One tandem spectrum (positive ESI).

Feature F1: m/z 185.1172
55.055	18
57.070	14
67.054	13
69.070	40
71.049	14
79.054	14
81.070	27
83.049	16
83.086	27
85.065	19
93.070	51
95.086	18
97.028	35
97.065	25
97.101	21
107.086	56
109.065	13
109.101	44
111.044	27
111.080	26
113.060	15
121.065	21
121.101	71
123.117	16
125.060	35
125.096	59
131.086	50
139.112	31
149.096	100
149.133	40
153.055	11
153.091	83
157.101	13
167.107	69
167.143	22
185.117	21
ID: Assigned ions: 153.091 C9H13O2+, 149.096 C10H13O+. Likely formula C10H16O3 ([M+H]+, ion C10H17O3+). It comes off at 16.2 min.

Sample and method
Listed for the study as a whole: Synechococcus, environmental samples
Acquired on: Q Exactive HF
Preparation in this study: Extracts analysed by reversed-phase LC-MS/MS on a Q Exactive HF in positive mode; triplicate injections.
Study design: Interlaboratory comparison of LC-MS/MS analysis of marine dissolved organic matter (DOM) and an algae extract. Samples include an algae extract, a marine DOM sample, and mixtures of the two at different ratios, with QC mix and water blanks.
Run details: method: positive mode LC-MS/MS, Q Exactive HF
Title: DOM Interlab-LCMS 2021 - Lab24
Accession: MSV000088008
